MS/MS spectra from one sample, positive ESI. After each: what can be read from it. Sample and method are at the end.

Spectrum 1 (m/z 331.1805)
91.0548 100 [C7H7+]
98.9845 4
106.0657 4 [C7H8N+]
198.1275 6 [C14H16N+]
331.1806 11 [precursor]
-> Likely formula C22H22N2O ([M+H]+, ion C22H23N2O+). Energy setting: 27.5.

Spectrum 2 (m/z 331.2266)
53.0395 5 [C4H5+]
55.0550 17 [C4H7+]
57.0706 5 [C4H9+]
67.0551 27 [C5H7+]
69.0706 16 [C5H9+]
79.0549 75 [C6H7+]
81.0704 37 [C6H9+]
83.0859 8 [C6H11+]
91.0548 49 [C7H7+]
93.0703 100 [C7H9+]
95.0495 16 [C6H7O+]
95.0860 25 [C7H11+]
105.0702 24 [C8H9+]
107.0858 53 [C8H11+]
109.0649 6 [C7H9O+]
109.1013 12 [C8H13+]
119.0857 20 [C9H11+]
121.1013 37 [C9H13+]
133.1014 17 [C10H13+]
135.1167 39 [C10H15+]
135.9836 6
145.1014 7 [C11H13+]
147.1169 7 [C11H15+]
149.1326 21 [C11H17+]
159.1176 8 [C12H15+]
270.1354 6
273.2504 8
331.2269 38 [precursor]
-> Composition C21H31O3+; not identified further. Energy setting: 27.5.

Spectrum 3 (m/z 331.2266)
55.0549 15 [C4H7+]
67.0549 42 [C5H7+]
69.0705 10 [C5H9+]
78.9802 8
79.0549 55 [C6H7+]
81.0705 44 [C6H9+]
91.0547 34 [C7H7+]
93.0703 100 [C7H9+]
95.0495 19 [C6H7O+]
95.0859 29 [C7H11+]
98.9845 73
105.0704 31 [C8H9+]
107.0858 52 [C8H11+]
119.0860 11 [C9H11+]
121.1016 28 [C9H13+]
133.1010 13 [C10H13+]
135.1170 24 [C10H15+]
176.2005 10
224.0939 12
331.2268 41 [precursor]
-> Composition C21H31O3+; not identified further. Energy setting: 27.5.
Ranked candidates for C21H30O3 [M+H]+: 3-hexadec-15-en-7,9-diynyl-4-hydroxy-5-methyloxolan-2-one, C=CCCCCC#CC#CCCCCCCC1C(=O)OC(C)C1O, p=0.10 | other, p=0.90

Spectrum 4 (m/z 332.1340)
61.0290 13 [C2H5O2+]
63.0166 9
69.0341 22 [C4H5O+]
71.0499 13 [C4H7O+]
81.0341 19 [C5H5O+]
85.0290 100 [C4H5O2+]
86.0969 29
97.0286 10 [C5H5O2+]
98.9846 16
107.0497 37 [C7H7O+]
109.0284 15 [C6H5O2+]
111.0444 11 [C6H7O2+]
123.0446 19 [C7H7O2+]
127.0396 26 [C6H7O3+]
135.0443 43 [C8H7O2+]
137.0600 21 [C8H9O2+]
145.0499 38 [C6H9O4+]
153.0552 38 [C8H9O3+]
288.0428 14
297.0959 14
-> Composition C14H22NO8+; not identified further. Energy setting: 27.5.

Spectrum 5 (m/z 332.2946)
55.0549 6 [C4H7+]
57.0706 4
60.0452 100 [C2H6NO+]
67.0549 11 [C5H7+]
69.0705 23 [C5H9+]
79.0549 7 [C6H7+]
81.0705 63 [C6H9+]
83.0861 8 [C6H11+]
91.0547 7 [C7H7+]
93.0703 17 [C7H9+]
95.0859 28 [C7H11+]
98.9847 4
105.0704 11 [C8H9+]
107.0858 14 [C8H11+]
109.1014 16 [C8H13+]
119.0856 9 [C9H11+]
121.1013 33 [C9H13+]
123.1173 8 [C9H15+]
133.1013 7 [C10H13+]
135.1174 7 [C10H15+]
136.9403 5
137.1324 5 [C10H17+]
147.1169 11 [C11H15+]
149.1326 22 [C11H17+]
161.1328 11 [C12H17+]
189.1639 4 [C14H21+]
197.0529 4
203.1799 4 [C15H23+]
214.1239 3
264.7383 4
273.2574 23 [C20H33+ (C2H5NO lost)]
278.0401 4
326.7500 3
326.7896 4
-> Composition C22H38NO+; not identified further. Energy setting: 27.5.

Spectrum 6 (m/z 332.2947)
55.0550 5 [C4H7+]
60.0452 100 [C2H6NO+]
67.0550 8 [C5H7+]
69.0706 25 [C5H9+]
81.0704 55 [C6H9+]
83.0859 6 [C6H11+]
91.0547 8 [C7H7+]
93.0705 23 [C7H9+]
95.0859 21 [C7H11+]
98.9844 7
99.0364 5
105.0702 11 [C8H9+]
107.0858 12 [C8H11+]
109.1018 13 [C8H13+]
119.0858 11 [C9H11+]
121.1012 36 [C9H13+]
123.1173 6 [C9H15+]
147.1169 5 [C11H15+]
149.1327 14 [C11H17+]
161.1332 7 [C12H17+]
188.1828 5
189.1646 6 [C14H21+]
220.1195 5
239.9737 5
267.3008 6
273.2578 19 [C20H33+ (C2H5NO lost)]
-> Composition C22H38NO+; not identified further. Energy setting: 27.5.

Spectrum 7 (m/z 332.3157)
56.0502 16 [C3H6N+]
57.0706 15 [C4H9+]
58.0659 12 [C3H8N+]
60.0452 4 [C2H6NO+]
71.0862 7 [C5H11+]
73.8835 3
74.0607 18 [C3H8NO+]
85.1017 6 [C6H13+]
88.0762 60 [C4H10NO+]
98.9845 5
111.1370 4
118.0865 10 [C5H12NO2+]
122.0812 12 [C4H12NO3+]
138.0326 4
169.2180 4
284.2936 32
332.3158 100 [precursor]
-> Composition C19H42NO3+; not identified further. Energy setting: 27.5.
Ranked candidates for C19H42NO3 [M]+: CCCCCCCCCCCCCCC[N+](O)(CCO)CCO (in silico), p=0.14 | other, p=0.86

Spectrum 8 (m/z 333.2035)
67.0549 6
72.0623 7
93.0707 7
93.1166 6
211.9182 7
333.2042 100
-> Unassigned. Energy setting: 27.5.

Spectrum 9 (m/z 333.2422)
55.0550 9 [C4H7+]
67.0550 100 [C5H7+]
69.0708 7 [C5H9+]
79.0549 13 [C6H7+]
81.0705 97 [C6H9+]
83.0863 7 [C6H11+]
91.0548 10 [C7H7+]
93.0704 15 [C7H9+]
95.0498 4
95.0860 70 [C7H11+]
105.0705 9 [C8H9+]
107.0862 8 [C8H11+]
109.1016 27 [C8H13+]
119.0861 4 [C9H11+]
121.1015 7 [C9H13+]
123.1171 14 [C9H15+]
129.0704 4
131.0862 5 [C10H11+]
133.1015 4
135.1175 5 [C10H15+]
137.1331 7 [C10H17+]
147.1172 4 [C11H15+]
159.1167 3
173.1330 4
315.2321 5 [C21H31O2+ (H2O lost)]
333.2420 14 [precursor]
-> Composition C21H33O3+; not identified further. Energy setting: 27.5.

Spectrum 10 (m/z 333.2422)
55.0550 6 [C4H7+]
67.0550 100 [C5H7+]
69.0706 8 [C5H9+]
79.0549 9 [C6H7+]
81.0705 90 [C6H9+]
83.0862 4 [C6H11+]
91.0548 7 [C7H7+]
93.0704 16 [C7H9+]
95.0860 66 [C7H11+]
105.0703 5 [C8H9+]
107.0861 8 [C8H11+]
109.1015 35 [C8H13+]
117.0701 3
119.0859 5 [C9H11+]
121.1016 7 [C9H13+]
123.1170 23 [C9H15+]
131.0858 4
133.1013 5 [C10H13+]
135.1165 8 [C10H15+]
137.1326 6 [C10H17+]
145.1015 4 [C11H13+]
149.1327 3
315.2325 7 [C21H31O2+ (H2O lost)]
333.2421 24 [precursor]
-> Composition C21H33O3+; not identified further. Energy setting: 27.5.

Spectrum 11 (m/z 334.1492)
91.0546 25 [C7H7+]
119.0492 12 [C8H7O+]
137.0596 100 [C8H9O2+]
154.0861 26 [C8H12NO2+]
-> Composition C14H24NO8+; not identified further. Energy setting: 27.5.

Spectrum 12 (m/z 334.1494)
61.0289 3
69.0341 10 [C4H5O+]
70.0658 6
81.0342 7 [C5H5O+]
84.0448 3
85.0290 34 [C4H5O2+]
86.0968 4
91.0546 12 [C7H7+]
97.0286 5 [C5H5O2+]
98.9755 4
109.0288 3
116.9861 3
119.0497 6 [C8H7O+]
127.0396 5 [C6H7O3+]
137.0597 100 [C8H9O2+]
140.0017 6
145.0501 4 [C6H9O4+]
155.0702 6 [C8H11O3+]
200.0230 5
262.7190 3
263.0933 4
288.0386 4
-> Composition C14H24NO8+; not identified further. Energy setting: 27.5.

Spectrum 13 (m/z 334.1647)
56.0501 3 [C3H6N+]
60.0452 2 [C2H6NO+]
67.0548 3 [C5H7+]
70.0658 9 [C4H8N+]
73.0393 3
81.0708 3 [C6H9+]
84.0449 4 [C4H6NO+]
84.0812 3 [C5H10N+]
86.0969 4 [C5H12N+]
88.0762 8 [C4H10NO+]
93.0702 5 [C7H9+]
95.0493 2 [C6H7O+]
105.0708 2 [C8H9+]
107.0494 4 [C7H7O+]
116.0713 3 [C5H10NO2+]
117.8958 2
137.0588 3
143.0488 2 [C10H7O+]
156.0809 3 [C11H10N+]
158.0962 3 [C11H12N+]
162.0551 12 [C9H8NO2+]
164.0715 3 [C9H10NO2+]
184.0755 4 [C12H10NO+]
200.0721 4 [C12H10NO2+]
202.0871 3 [C12H12NO2+]
203.0120 2
208.0963 8
230.1181 5 [C14H16NO2+]
232.0980 4 [C13H14NO3+]
247.8942 2
248.1285 8 [C14H18NO3+ (C4H6O2 lost)]
256.0600 5
292.3606 3
316.1557 9 [C18H22NO4+ (H2O lost)]
334.1646 100 [precursor]
-> Formula C18H23NO5 ([M+H]+), rings plus double bonds: 8. No structure assigned. Energy setting: 27.5.

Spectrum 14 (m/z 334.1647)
132.0446 4
150.0548 9 [C8H8NO2+]
164.0711 5 [C9H10NO2+]
165.0788 4
166.0862 9 [C9H12NO2+]
178.0855 6
180.1019 11 [C10H14NO2+]
208.0968 100 [C11H14NO3+]
316.1543 11 [C18H22NO4+ (H2O lost)]
334.1649 30 [precursor]
-> Likely formula C18H23NO5 ([M+H]+, ion C18H24NO5+). Energy setting: 27.5.

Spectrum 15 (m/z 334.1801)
91.0547 8 [C7H7+]
93.0704 13 [C7H9+]
95.0496 5 [C6H7O+]
103.0545 9 [C8H7+]
121.0650 100 [C8H9O+]
334.1801 5 [precursor]
-> Composition C22H24NO2+; not identified further. Energy setting: 27.5.

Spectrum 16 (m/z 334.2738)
55.0187 7 [C3H3O+]
57.0706 10 [C4H9+]
67.0549 15 [C5H7+]
69.0707 9 [C5H9+]
71.0862 17 [C5H11+]
72.0451 85 [C3H6NO+]
73.0404 5
81.0706 24 [C6H9+]
91.0549 7 [C7H7+]
93.0703 11 [C7H9+]
95.0496 24 [C6H7O+]
95.0860 28 [C7H11+]
97.0648 5 [C6H9O+]
105.0702 13 [C8H9+]
107.0859 14 [C8H11+]
109.0654 25 [C7H9O+]
109.1016 8 [C8H13+]
114.0914 14 [C6H12NO+]
119.0862 11 [C9H11+]
128.1078 6 [C7H14NO+]
129.9170 8
131.0860 8 [C10H11+]
133.1014 5 [C10H13+]
140.1363 6
165.1273 100 [C11H17O+]
168.1374 6
182.1533 12
191.1437 11 [C13H19O+]
197.2456 5
212.1646 6 [C12H22NO2+]
220.1698 13 [C14H22NO+]
236.2006 37 [C15H26NO+ (C6H10O lost)]
271.2064 8 [C19H27O+ (C2H9NO lost)]
295.6828 7
316.2590 8
334.2742 39 [precursor]
-> Composition C21H36NO2+; not identified further. Energy setting: 27.5.

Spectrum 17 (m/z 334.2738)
56.9656 15
57.0708 14 [C4H9+]
67.0548 15 [C5H7+]
69.0706 14 [C5H9+]
71.0862 21 [C5H11+]
72.0451 99 [C3H6NO+]
81.0704 30 [C6H9+]
91.0546 21 [C7H7+]
93.0705 26 [C7H9+]
95.0495 25 [C6H7O+]
95.0860 12 [C7H11+]
105.0703 11 [C8H9+]
107.0861 22 [C8H11+]
109.0653 41 [C7H9O+]
114.0918 29 [C6H12NO+]
119.0850 11 [C9H11+]
131.0864 14 [C10H11+]
142.1225 13 [C8H16NO+]
145.8786 11
165.1275 100 [C11H17O+]
182.1534 13
236.2014 33 [C15H26NO+ (C6H10O lost)]
334.2730 63 [precursor]
-> Composition C21H36NO2+; not identified further. Energy setting: 27.5.

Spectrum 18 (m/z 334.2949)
56.0503 7 [C3H6N+]
57.0706 7 [C4H9+]
58.0659 14 [C3H8N+]
60.0452 3 [C2H6NO+]
71.0862 3 [C5H11+]
72.0815 5 [C4H10N+]
74.0607 8 [C3H8NO+]
86.0605 6 [C4H8NO+]
88.0762 55 [C4H10NO+]
100.0762 2
104.0711 5 [C4H10NO2+]
132.1019 10 [C6H14NO2+]
162.1124 4 [C7H16NO3+]
166.1071 4 [C6H16NO4+]
242.2477 32 [C15H32NO+ (C3H8O3 lost)]
286.2738 12
316.2837 2
334.2947 100 [precursor]
-> Composition C18H40NO4+; not identified further. Class: Organonitrogen compounds. Energy setting: 27.5.

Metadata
Species named by the depositors: Marchantia polymorpha
Mass spectrometer: Q Exactive
Data set: Reference metabolome of Marchantia polymorpha, several tissues, redundant spectra removed
